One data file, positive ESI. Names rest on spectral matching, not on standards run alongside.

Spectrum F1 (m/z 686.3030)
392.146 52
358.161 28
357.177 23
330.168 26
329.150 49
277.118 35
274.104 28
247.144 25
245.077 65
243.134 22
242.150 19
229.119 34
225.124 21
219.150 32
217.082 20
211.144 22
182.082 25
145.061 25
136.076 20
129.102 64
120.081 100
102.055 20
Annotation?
Ion C33H44N5O11+, likely [M+H]+ of C33H43N5O11; structure open. RT 174 s.
Annotated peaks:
- m/z 392.146 C18H22N3O7+
- m/z 358.161 C15H24N3O7+
- m/z 329.150 C18H21N2O4+
- m/z 277.118 C14H17N2O4+
- m/z 274.104 C10H16N3O6+
- m/z 247.144 C14H19N2O2+
- m/z 245.077 C9H13N2O6+
- m/z 243.134 C11H19N2O4+
- m/z 242.150 C11H20N3O3+
- m/z 229.119 C10H17N2O4+
- m/z 225.124 C11H17N2O3+
- m/z 219.150 C13H19N2O+
- m/z 217.082 C8H13N2O5+
- m/z 211.144 C11H19N2O2+
- m/z 182.082 C9H12NO3+
- m/z 145.061 C5H9N2O3+
- m/z 136.076 C8H10NO+
- m/z 102.055 C4H8NO2+

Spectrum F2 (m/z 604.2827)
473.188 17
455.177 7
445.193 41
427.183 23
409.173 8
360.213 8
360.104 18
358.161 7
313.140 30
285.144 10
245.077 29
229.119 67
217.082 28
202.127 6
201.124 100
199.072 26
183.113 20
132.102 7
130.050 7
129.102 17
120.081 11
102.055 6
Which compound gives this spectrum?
Ion C25H42N5O12+, likely [M+H]+ of C25H41N5O12; structure open. Class: Polypeptides. RT 175 s.
Annotated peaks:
- m/z 473.188 C19H29N4O10+
- m/z 455.177 C19H27N4O9+
- m/z 445.193 C18H29N4O9+
- m/z 409.173 C18H25N4O7+
- m/z 360.213 C16H30N3O6+
- m/z 360.104 C13H18N3O9+
- m/z 358.161 C15H24N3O7+
- m/z 313.140 C14H21N2O6+
- m/z 285.144 C13H21N2O5+
- m/z 245.077 C9H13N2O6+
- m/z 229.119 C10H17N2O4+
- m/z 217.082 C8H13N2O5+
- m/z 201.124 C9H17N2O3+
- m/z 199.072 C8H11N2O4+
- m/z 183.113 C9H15N2O2+
- m/z 132.102 C6H14NO2+
- m/z 130.050 C5H8NO3+
- m/z 102.055 C4H8NO2+

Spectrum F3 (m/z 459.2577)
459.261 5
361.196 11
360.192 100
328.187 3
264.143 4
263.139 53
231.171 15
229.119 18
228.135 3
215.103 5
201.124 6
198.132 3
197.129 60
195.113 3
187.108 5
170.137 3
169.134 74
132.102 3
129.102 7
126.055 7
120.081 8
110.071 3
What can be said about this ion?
Ion C24H35N4O5+, likely [M+H]+ of C24H34N4O5; structure open. Class: Polypeptides. RT 177 s.
Annotated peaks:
- m/z 459.261 C24H35N4O5+ precursor
- m/z 360.192 C19H26N3O4+ (loss of C5H9NO)
- m/z 263.139 C14H19N2O3+
- m/z 231.171 C11H23N2O3+
- m/z 229.119 C10H17N2O4+
- m/z 215.103 C9H15N2O4+
- m/z 201.124 C9H17N2O3+
- m/z 197.129 C10H17N2O2+
- m/z 187.108 C8H15N2O3+
- m/z 169.134 C9H17N2O+
- m/z 126.055 C6H8NO2+
Possible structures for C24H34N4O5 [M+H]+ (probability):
- CC(C)C(N)C(=O)N1CCCC1C(=O)N1CCCC1C(=O)NC(Cc1ccccc1)C(=O)O (in silico): 23%
- not listed: 77%

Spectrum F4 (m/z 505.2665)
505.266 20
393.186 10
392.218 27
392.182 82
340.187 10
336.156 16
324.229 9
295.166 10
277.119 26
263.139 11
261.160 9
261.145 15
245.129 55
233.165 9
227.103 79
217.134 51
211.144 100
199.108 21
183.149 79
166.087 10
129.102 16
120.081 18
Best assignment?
Ion C25H37N4O7+, likely [M+H]+ of C25H36N4O7; structure open. RT 180 s.
Annotated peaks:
- m/z 505.266 C25H37N4O7+ precursor
- m/z 392.218 C20H30N3O5+
- m/z 392.182 C19H26N3O6+
- m/z 340.187 C16H26N3O5+
- m/z 336.156 C16H22N3O5+
- m/z 324.229 C17H30N3O3+
- m/z 295.166 C15H23N2O4+
- m/z 277.119 C14H17N2O4+
- m/z 263.139 C14H19N2O3+
- m/z 261.160 C15H21N2O2+
- m/z 261.145 C11H21N2O5+
- m/z 245.129 C14H17N2O2+
- m/z 233.165 C14H21N2O+
- m/z 227.103 C10H15N2O4+
- m/z 217.134 C13H17N2O+
- m/z 211.144 C11H19N2O2+
- m/z 199.108 C9H15N2O3+
- m/z 183.149 C10H19N2O+
- m/z 166.087 C9H12NO2+

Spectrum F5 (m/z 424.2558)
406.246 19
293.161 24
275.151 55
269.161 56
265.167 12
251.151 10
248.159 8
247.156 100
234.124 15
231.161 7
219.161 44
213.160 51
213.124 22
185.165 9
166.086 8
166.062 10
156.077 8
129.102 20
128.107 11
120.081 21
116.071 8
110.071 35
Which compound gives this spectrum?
Ion C20H34N5O5+, likely [M+H]+ of C20H33N5O5; structure open. Class: Polypeptides. RT 180 s.
Annotated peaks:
- m/z 406.246 C20H32N5O4+ (loss of H2O)
- m/z 293.161 C14H21N4O3+
- m/z 275.151 C14H19N4O2+
- m/z 269.161 C12H21N4O3+
- m/z 265.167 C13H21N4O2+
- m/z 251.151 C12H19N4O2+
- m/z 247.156 C13H19N4O+
- m/z 234.124 C12H16N3O2+
- m/z 231.161 C13H19N4+
- m/z 219.161 C12H19N4+
- m/z 213.160 C11H21N2O2+
- m/z 213.124 C10H17N2O3+
- m/z 185.165 C10H21N2O+
- m/z 166.086 C9H12NO2+
- m/z 166.062 C7H8N3O2+
- m/z 156.077 C6H10N3O2+
- m/z 128.107 C7H14NO+
- m/z 116.071 C5H10NO2+
- m/z 110.071 C5H8N3+

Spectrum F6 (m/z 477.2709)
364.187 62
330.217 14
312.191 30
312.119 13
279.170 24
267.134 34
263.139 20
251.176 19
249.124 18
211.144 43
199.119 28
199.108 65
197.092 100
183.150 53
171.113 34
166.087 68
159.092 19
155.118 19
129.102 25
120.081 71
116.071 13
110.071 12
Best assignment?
Ion C24H37N4O6+, likely [M+H]+ of C24H36N4O6; structure open. Class: Polypeptides. RT 181 s.
Annotated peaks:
- m/z 364.187 C18H26N3O5+
- m/z 330.217 C19H28N3O2+
- m/z 312.191 C15H26N3O4+
- m/z 312.119 C13H18N3O6+
- m/z 279.170 C15H23N2O3+
- m/z 267.134 C13H19N2O4+
- m/z 263.139 C14H19N2O3+
- m/z 251.176 C14H23N2O2+
- m/z 249.124 C13H17N2O3+
- m/z 211.144 C11H19N2O2+
- m/z 199.119 C8H15N4O2+
- m/z 199.108 C9H15N2O3+
- m/z 197.092 C9H13N2O3+
- m/z 183.150 C10H19N2O+
- m/z 171.113 C8H15N2O2+
- m/z 166.087 C9H12NO2+
- m/z 159.092 C10H11N2+
- m/z 155.118 C8H15N2O+
- m/z 116.071 C5H10NO2+
- m/z 110.071 C5H8N3+

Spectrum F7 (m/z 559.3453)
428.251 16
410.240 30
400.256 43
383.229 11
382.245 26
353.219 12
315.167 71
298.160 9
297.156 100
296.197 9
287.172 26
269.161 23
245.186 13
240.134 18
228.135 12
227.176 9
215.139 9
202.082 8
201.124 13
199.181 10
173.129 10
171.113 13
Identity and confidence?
Ion C25H47N6O8+, likely [M+H]+ of C25H46N6O8; structure open. Class: Carboxylic acids and derivatives. RT 181 s.
Annotated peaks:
- m/z 428.251 C19H34N5O6+
- m/z 410.240 C19H32N5O5+
- m/z 400.256 C18H34N5O5+
- m/z 383.229 C18H31N4O5+
- m/z 353.219 C17H29N4O4+
- m/z 315.167 C13H23N4O5+
- m/z 297.156 C13H21N4O4+
- m/z 296.197 C15H26N3O3+
- m/z 287.172 C12H23N4O4+
- m/z 269.161 C12H21N4O3+
- m/z 245.186 C12H25N2O3+
- m/z 240.134 C11H18N3O3+
- m/z 228.135 C10H18N3O3+
- m/z 227.176 C12H23N2O2+
- m/z 215.139 C10H19N2O3+
- m/z 202.082 C7H12N3O4+
- m/z 201.124 C9H17N2O3+
- m/z 199.181 C11H23N2O+
- m/z 173.129 C8H17N2O2+
- m/z 171.113 C8H15N2O2+

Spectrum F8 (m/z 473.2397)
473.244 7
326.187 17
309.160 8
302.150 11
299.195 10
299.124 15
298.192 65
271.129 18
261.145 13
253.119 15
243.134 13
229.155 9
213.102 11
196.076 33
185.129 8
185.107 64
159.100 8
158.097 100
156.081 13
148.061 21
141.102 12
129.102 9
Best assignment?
Ion C24H33N4O6+, likely [M+H]+ of C24H32N4O6; structure open. RT 182 s.
Annotated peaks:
- m/z 473.244 C24H33N4O6+ precursor
- m/z 326.187 C19H24N3O2+
- m/z 309.160 C19H21N2O2+
- m/z 302.150 C16H20N3O3+
- m/z 299.124 C13H19N2O6+
- m/z 298.192 C18H24N3O+
- m/z 271.129 C12H19N2O5+
- m/z 261.145 C11H21N2O5+
- m/z 253.119 C12H17N2O4+
- m/z 243.134 C11H19N2O4+
- m/z 229.155 C11H21N2O3+
- m/z 213.102 C13H13N2O+
- m/z 196.076 C13H10NO+
- m/z 185.129 C9H17N2O2+
- m/z 185.107 C12H13N2+
- m/z 158.097 C11H12N+
- m/z 156.081 C11H10N+
- m/z 148.061 C5H10NO4+
- m/z 141.102 C7H13N2O+

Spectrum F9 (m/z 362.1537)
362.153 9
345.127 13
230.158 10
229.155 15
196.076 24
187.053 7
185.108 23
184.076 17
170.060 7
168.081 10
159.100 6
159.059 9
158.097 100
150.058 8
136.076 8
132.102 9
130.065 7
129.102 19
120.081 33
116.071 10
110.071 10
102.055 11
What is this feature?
Ion C18H24N3O3S+, likely [M+H]+ of C18H23N3O3S; structure open. Class: Carboxylic acids and derivatives. RT 183 s.
Annotated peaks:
- m/z 362.153 C18H24N3O3S+ precursor
- m/z 345.127 C18H21N2O3S+ (loss of NH3)
- m/z 185.108 C12H13N2+
- m/z 159.059 C6H11N2OS+
- m/z 158.097 C11H12N+
- m/z 150.058 C5H12NO2S+
- m/z 136.076 C8H10NO+
- m/z 132.102 C6H14NO2+
- m/z 130.065 C9H8N+
- m/z 116.071 C5H10NO2+
- m/z 110.071 C5H8N3+
- m/z 102.055 C4H8NO2+
Possible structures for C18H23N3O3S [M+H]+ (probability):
- CSCCC(NC(=O)C1Cc2c([nH]c3ccccc23)C(C)N1)C(=O)O (in silico): 18%
- not listed: 82%

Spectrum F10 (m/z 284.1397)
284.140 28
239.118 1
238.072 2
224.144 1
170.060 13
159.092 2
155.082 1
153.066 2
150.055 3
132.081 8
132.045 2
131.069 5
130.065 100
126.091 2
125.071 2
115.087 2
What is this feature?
[M+H]+, C16H17N3O2, [nH]1cc(CC2NC(=O)C3CCCN3C2=O)c2ccccc12, cyclo(L-Trp-L-Pro) [level 2]. Belongs to Organic acids and derivatives > Carboxylic acids and derivatives. RT 184 s.
Annotated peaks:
- m/z 284.140 C16H18N3O2+ precursor
- m/z 239.118 C15H15N2O+ (loss of CH3NO)
- m/z 170.060 C11H8NO+
- m/z 159.092 C10H11N2+ tryptophan immonium
- m/z 155.082 C7H11N2O2+ from *C1NC(=O)C2CCCN2C1=O
- m/z 153.066 C7H9N2O2+ from *C1NC(=O)C2CCCN2C1=O
- m/z 132.081 C9H10N+ from *Cc1c[nH]c2ccccc12
- m/z 130.065 C9H8N+ indolylmethyl (quinolinium)
- m/z 125.071 C6H9N2O+
- m/z 115.087 C5H11N2O+

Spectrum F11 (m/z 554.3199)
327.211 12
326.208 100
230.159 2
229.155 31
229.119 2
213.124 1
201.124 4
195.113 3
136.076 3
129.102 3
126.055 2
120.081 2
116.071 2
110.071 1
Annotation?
Ion C26H44N5O8+, likely [M+H]+ of C26H43N5O8; structure open. Class: Polypeptides. RT 186 s.
Annotated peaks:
- m/z 326.208 C16H28N3O4+
- m/z 229.155 C11H21N2O3+
Possible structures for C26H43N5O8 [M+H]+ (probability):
- CCC(C)C(NC(=O)C1CCCN1C(=O)C1CCCN1C(=O)C(NC(=O)C(N)CC(=O)O)C(C)CC)C(=O)O (in silico): 8%
- CCC(C)C(NC(=O)C(N)CC(=O)O)C(=O)N1CCCC1C(=O)N1CCCC1C(=O)NC(CC(C)C)C(=O)O (in silico): 3%
- not listed: 89%

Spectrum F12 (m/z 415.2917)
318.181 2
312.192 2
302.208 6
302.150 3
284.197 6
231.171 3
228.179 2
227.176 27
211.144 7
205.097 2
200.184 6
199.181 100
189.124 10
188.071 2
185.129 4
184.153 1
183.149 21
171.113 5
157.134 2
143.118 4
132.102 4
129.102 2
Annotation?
Ion C20H39N4O5+, likely [M+H]+ of C20H38N4O5; structure open. Class: Polypeptides. RT 188 s.
Annotated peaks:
- m/z 302.208 C14H28N3O4+
- m/z 284.197 C14H26N3O3+
- m/z 227.176 C12H23N2O2+
- m/z 211.144 C11H19N2O2+
- m/z 199.181 C11H23N2O+
- m/z 189.124 C8H17N2O3+
- m/z 183.149 C10H19N2O+
- m/z 171.113 C8H15N2O2+

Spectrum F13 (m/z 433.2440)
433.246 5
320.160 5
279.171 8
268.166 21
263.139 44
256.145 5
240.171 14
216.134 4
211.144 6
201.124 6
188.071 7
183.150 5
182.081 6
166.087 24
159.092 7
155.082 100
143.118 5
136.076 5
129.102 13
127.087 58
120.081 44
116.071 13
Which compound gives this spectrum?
Ion C22H33N4O5+, likely [M+H]+ of C22H32N4O5; structure open. Class: Polypeptides. RT 188 s.
Annotated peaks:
- m/z 433.246 C22H33N4O5+ precursor
- m/z 320.160 C16H22N3O4+
- m/z 279.171 C15H23N2O3+
- m/z 268.166 C13H22N3O3+
- m/z 263.139 C14H19N2O3+
- m/z 256.145 C15H18N3O+
- m/z 240.171 C12H22N3O2+
- m/z 216.134 C9H18N3O3+
- m/z 211.144 C11H19N2O2+
- m/z 201.124 C9H17N2O3+
- m/z 188.071 C11H10NO2+
- m/z 183.150 C10H19N2O+
- m/z 182.081 C9H12NO3+
- m/z 166.087 C9H12NO2+
- m/z 159.092 C10H11N2+
- m/z 155.082 C7H11N2O2+
- m/z 143.118 C7H15N2O+
- m/z 136.076 C8H10NO+
- m/z 127.087 C6H11N2O+
- m/z 116.071 C5H10NO2+

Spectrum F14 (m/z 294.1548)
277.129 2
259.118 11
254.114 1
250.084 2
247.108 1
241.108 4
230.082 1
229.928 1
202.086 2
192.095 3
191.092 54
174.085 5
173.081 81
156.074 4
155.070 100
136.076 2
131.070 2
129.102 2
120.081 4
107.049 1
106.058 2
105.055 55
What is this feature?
Ion C12H24NO7+, likely [M+NH4]+ of C12H20O7; structure open. RT 188 s.
Annotated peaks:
- m/z 259.118 C12H19O6+ (loss of H2O + NH3)
- m/z 191.092 C8H15O5+
- m/z 173.081 C8H13O4+
- m/z 155.070 C8H11O3+
- m/z 105.055 C4H9O3+
Possible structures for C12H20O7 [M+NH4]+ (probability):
- 3R-[3R-(3R-Hydroxybutyryloxy)-butyryloxy)buteric acid, CC(O)CC(=O)OC(C)CC(=O)OC(C)CC(=O)O: 43%
- 2-[3-(4-hydroxybutanoyloxy)butanoyloxy]butanoic acid, CCC(OC(=O)CC(C)OC(=O)CCCO)C(=O)O: 5%
- not listed: 52%

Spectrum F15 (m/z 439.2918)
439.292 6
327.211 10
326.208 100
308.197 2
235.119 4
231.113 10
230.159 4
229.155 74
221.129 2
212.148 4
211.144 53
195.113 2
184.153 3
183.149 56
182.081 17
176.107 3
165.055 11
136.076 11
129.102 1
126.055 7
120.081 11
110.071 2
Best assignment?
Ion C22H39N4O5+, likely [M+H]+ of C22H38N4O5; structure open. Class: Polypeptides. RT 189 s.
Annotated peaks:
- m/z 439.292 C22H39N4O5+ precursor
- m/z 326.208 C16H28N3O4+
- m/z 231.113 C13H15N2O2+
- m/z 229.155 C11H21N2O3+
- m/z 211.144 C11H19N2O2+
- m/z 183.149 C10H19N2O+
- m/z 182.081 C9H12NO3+
- m/z 165.055 C9H9O3+
- m/z 136.076 C8H10NO+
- m/z 126.055 C6H8NO2+
Possible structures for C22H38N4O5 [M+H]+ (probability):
- CC(C)CC(N)C(=O)N1CCCC1C(=O)N1CCCC1C(=O)NC(CC(C)C)C(=O)O: 9%
- CCC(C)C(N)C(=O)N1CCCC1C(=O)N1CCCC1C(=O)NC(CC(C)C)C(=O)O (in silico): 7%
- CCC(C)C(NC(=O)C1CCCN1C(=O)C1CCCN1C(=O)C(N)CC(C)C)C(=O)O (in silico): 4%
- CCC(C)C(N)C(=O)N1CCCC1C(=O)N1CCCC1C(=O)NC(C(=O)O)C(C)CC (in silico): 4%
- not listed: 76%

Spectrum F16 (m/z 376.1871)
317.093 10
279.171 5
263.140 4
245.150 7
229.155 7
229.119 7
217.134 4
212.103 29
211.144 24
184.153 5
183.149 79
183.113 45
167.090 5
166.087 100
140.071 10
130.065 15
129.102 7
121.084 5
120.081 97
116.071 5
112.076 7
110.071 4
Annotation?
Best ion formula, uncertain: C19H26N3O5+. Another ion of the same compound would help confirm this. RT 190 s.
Annotated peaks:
- m/z 279.171 C15H23N2O3+ (loss of C4H3NO2)
- m/z 263.140 C14H19N2O3+
- m/z 245.150 C11H21N2O4+
- m/z 229.155 C11H21N2O3+
- m/z 229.119 C10H17N2O4+
- m/z 212.103 C9H14N3O3+
- m/z 211.144 C11H19N2O2+
- m/z 183.149 C10H19N2O+
- m/z 183.113 C9H15N2O2+
- m/z 166.087 C9H12NO2+
- m/z 140.071 C7H10NO2+
- m/z 130.065 C9H8N+
- m/z 116.071 C5H10NO2+
- m/z 112.076 C6H10NO+

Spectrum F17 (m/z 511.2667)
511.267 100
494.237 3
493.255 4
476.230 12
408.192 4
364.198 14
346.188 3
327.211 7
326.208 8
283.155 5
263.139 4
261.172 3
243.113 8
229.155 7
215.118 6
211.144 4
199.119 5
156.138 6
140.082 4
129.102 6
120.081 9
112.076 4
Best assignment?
Ion C26H35N6O5+, likely [M+H]+ of C26H34N6O5; structure open. Class: Polypeptides. RT 191 s.
Annotated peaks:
- m/z 511.267 C26H35N6O5+ precursor
- m/z 493.255 C26H33N6O4+ (loss of H2O)
- m/z 476.230 C26H30N5O4+ (loss of H2O + NH3)
- m/z 408.192 C23H26N3O4+
- m/z 364.198 C17H26N5O4+
- m/z 346.188 C17H24N5O3+
- m/z 326.208 C16H28N3O4+
- m/z 263.139 C14H19N2O3+
- m/z 261.172 C14H21N4O+
- m/z 243.113 C14H15N2O2+
- m/z 229.155 C11H21N2O3+
- m/z 215.118 C13H15N2O+
- m/z 211.144 C11H19N2O2+
- m/z 199.119 C8H15N4O2+
- m/z 156.138 C9H18NO+
- m/z 140.082 C6H10N3O+
- m/z 112.076 C6H10NO+

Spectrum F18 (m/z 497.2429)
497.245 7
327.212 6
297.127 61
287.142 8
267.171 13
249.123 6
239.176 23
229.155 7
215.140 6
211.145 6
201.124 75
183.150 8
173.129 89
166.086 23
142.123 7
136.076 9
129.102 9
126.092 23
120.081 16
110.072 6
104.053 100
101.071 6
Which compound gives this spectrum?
Ion C23H37N4O6S+, likely [M+H]+ of C23H36N4O6S; structure open. RT 194 s.
Annotated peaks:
- m/z 497.245 C23H37N4O6S+ precursor
- m/z 297.127 C14H21N2O3S+
- m/z 267.171 C14H23N2O3+
- m/z 249.123 C13H17N2O3+
- m/z 239.176 C13H23N2O2+
- m/z 229.155 C11H21N2O3+
- m/z 215.140 C10H19N2O3+
- m/z 211.145 C11H19N2O2+
- m/z 201.124 C9H17N2O3+
- m/z 183.150 C10H19N2O+
- m/z 173.129 C8H17N2O2+
- m/z 166.086 C9H12NO2+
- m/z 142.123 C8H16NO+
- m/z 136.076 C8H10NO+
- m/z 126.092 C7H12NO+
- m/z 110.072 C5H8N3+
- m/z 104.053 C4H10NS+
- m/z 101.071 C4H9N2O+

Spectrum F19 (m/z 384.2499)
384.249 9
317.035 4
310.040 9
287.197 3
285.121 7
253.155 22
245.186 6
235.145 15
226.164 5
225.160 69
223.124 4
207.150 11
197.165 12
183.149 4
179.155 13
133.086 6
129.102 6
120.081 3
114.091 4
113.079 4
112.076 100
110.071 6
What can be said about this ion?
Ion C19H34N3O5+, likely [M+H]+ of C19H33N3O5; structure open. Class: Carboxylic acids and derivatives. RT 195 s.
Annotated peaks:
- m/z 384.249 C19H34N3O5+ precursor
- m/z 253.155 C13H21N2O3+
- m/z 245.186 C12H25N2O3+
- m/z 235.145 C13H19N2O2+
- m/z 225.160 C12H21N2O2+
- m/z 207.150 C12H19N2O+
- m/z 197.165 C11H21N2O+
- m/z 183.149 C10H19N2O+
- m/z 179.155 C11H19N2+
- m/z 114.091 C6H12NO+
- m/z 112.076 C6H10NO+
- m/z 110.071 C5H8N3+

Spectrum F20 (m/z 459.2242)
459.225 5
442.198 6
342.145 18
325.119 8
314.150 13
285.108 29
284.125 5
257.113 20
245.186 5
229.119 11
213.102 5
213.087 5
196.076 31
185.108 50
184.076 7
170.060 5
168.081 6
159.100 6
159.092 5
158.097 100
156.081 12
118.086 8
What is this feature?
Ion C23H31N4O6+, likely [M+H]+ of C23H30N4O6; structure open. Class: Carboxylic acids and derivatives. RT 196 s.
Annotated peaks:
- m/z 459.225 C23H31N4O6+ precursor
- m/z 442.198 C23H28N3O6+ (loss of NH3)
- m/z 342.145 C18H20N3O4+
- m/z 325.119 C18H17N2O4+
- m/z 314.150 C17H20N3O3+
- m/z 285.108 C12H17N2O6+
- m/z 284.125 C12H18N3O5+
- m/z 257.113 C11H17N2O5+
- m/z 245.186 C12H25N2O3+
- m/z 229.119 C10H17N2O4+
- m/z 213.102 C13H13N2O+
- m/z 213.087 C9H13N2O4+
- m/z 196.076 C13H10NO+
- m/z 185.108 C12H13N2+
- m/z 184.076 C12H10NO+
- m/z 170.060 C11H8NO+
- m/z 168.081 C12H10N+
- m/z 159.092 C10H11N2+
- m/z 158.097 C11H12N+
- m/z 156.081 C11H10N+
- m/z 118.086 C5H12NO2+

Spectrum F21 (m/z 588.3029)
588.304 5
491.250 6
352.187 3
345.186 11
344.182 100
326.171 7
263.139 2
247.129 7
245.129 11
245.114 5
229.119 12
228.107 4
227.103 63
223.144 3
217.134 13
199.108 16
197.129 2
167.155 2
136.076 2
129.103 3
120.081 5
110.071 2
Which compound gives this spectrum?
Ion C29H42N5O8+, likely [M+H]+ of C29H41N5O8; structure open. Class: Polypeptides. RT 197 s.
Annotated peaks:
- m/z 588.304 C29H42N5O8+ precursor
- m/z 491.250 C24H35N4O7+ (loss of C5H7NO)
- m/z 344.182 C15H26N3O6+
- m/z 326.171 C15H24N3O5+
- m/z 247.129 C10H19N2O5+
- m/z 245.129 C14H17N2O2+
- m/z 245.114 C10H17N2O5+
- m/z 229.119 C10H17N2O4+
- m/z 227.103 C10H15N2O4+
- m/z 217.134 C13H17N2O+
- m/z 199.108 C9H15N2O3+

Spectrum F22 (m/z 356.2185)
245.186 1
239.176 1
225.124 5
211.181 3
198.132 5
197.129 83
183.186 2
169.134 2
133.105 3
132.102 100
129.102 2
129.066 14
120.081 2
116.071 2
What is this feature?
Ion C17H30N3O5+, likely [M+H]+ of C17H29N3O5; structure open. RT 198 s.
Annotated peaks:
- m/z 225.124 C11H17N2O3+
- m/z 197.129 C10H17N2O2+
- m/z 132.102 C6H14NO2+
- m/z 129.066 C5H9N2O2+

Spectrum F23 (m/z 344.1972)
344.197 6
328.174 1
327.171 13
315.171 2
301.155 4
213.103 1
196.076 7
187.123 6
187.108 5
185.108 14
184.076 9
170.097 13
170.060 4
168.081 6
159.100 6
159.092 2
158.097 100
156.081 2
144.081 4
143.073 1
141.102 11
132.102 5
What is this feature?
Ion C19H26N3O3+, likely [M+H]+ of C19H25N3O3; structure open. Class: Carboxylic acids and derivatives. RT 199 s.
Annotated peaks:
- m/z 344.197 C19H26N3O3+ precursor
- m/z 327.171 C19H23N2O3+ (loss of NH3)
- m/z 196.076 C13H10NO+
- m/z 187.123 C12H15N2+
- m/z 187.108 C8H15N2O3+
- m/z 185.108 C12H13N2+
- m/z 184.076 C12H10NO+
- m/z 170.097 C12H12N+
- m/z 170.060 C11H8NO+
- m/z 168.081 C12H10N+
- m/z 158.097 C11H12N+
- m/z 141.102 C7H13N2O+
- m/z 132.102 C6H14NO2+
Possible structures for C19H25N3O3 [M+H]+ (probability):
- CCC(C)C(NC(=O)C1Cc2c([nH]c3ccccc23)C(C)N1)C(=O)O (in silico): 11%
- CC(C)CC(NC(=O)C1Cc2c([nH]c3ccccc23)C(C)N1)C(=O)O (in silico): 3%
- not listed: 86%

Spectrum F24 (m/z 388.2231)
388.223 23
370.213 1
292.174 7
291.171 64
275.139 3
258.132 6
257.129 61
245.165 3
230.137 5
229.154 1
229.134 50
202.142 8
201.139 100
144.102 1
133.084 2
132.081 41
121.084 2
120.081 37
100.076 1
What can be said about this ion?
Ion C21H30N3O4+, likely [M+H]+ of C21H29N3O4; structure open. Class: Carboxylic acids and derivatives. RT 201 s.
Annotated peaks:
- m/z 388.223 C21H30N3O4+ precursor
- m/z 291.171 C16H23N2O3+ (loss of C5H7NO)
- m/z 257.129 C15H17N2O2+
- m/z 229.134 C14H17N2O+
- m/z 201.139 C13H17N2+
- m/z 132.081 C9H10N+

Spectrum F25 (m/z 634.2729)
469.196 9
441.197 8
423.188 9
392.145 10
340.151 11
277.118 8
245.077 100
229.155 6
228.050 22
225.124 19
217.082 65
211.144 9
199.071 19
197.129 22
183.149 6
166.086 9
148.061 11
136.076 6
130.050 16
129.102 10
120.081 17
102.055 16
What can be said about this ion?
Ion C29H40N5O11+, likely [M+H]+ of C29H39N5O11; structure open. Class: Polypeptides. RT 203 s.
Annotated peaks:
- m/z 469.196 C25H29N2O7+
- m/z 441.197 C19H29N4O8+
- m/z 392.145 C18H22N3O7+
- m/z 340.151 C15H22N3O6+
- m/z 277.118 C14H17N2O4+
- m/z 245.077 C9H13N2O6+
- m/z 229.155 C11H21N2O3+
- m/z 228.050 C9H10NO6+
- m/z 225.124 C11H17N2O3+
- m/z 217.082 C8H13N2O5+
- m/z 211.144 C11H19N2O2+
- m/z 199.071 C8H11N2O4+
- m/z 197.129 C10H17N2O2+
- m/z 183.149 C10H19N2O+
- m/z 166.086 C9H12NO2+
- m/z 148.061 C5H10NO4+
- m/z 136.076 C8H10NO+
- m/z 130.050 C5H8NO3+
- m/z 102.055 C4H8NO2+

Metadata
Organism or sample type: Bacillus sp. BC15
Instrument: Q Exactive
Material: culture supernatant
Medium: R2A
Method: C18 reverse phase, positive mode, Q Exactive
Extract: methanol-water (1:1)
Strain: Bacillus sp. BC15
Study: Populus trees 153 microbial isolates
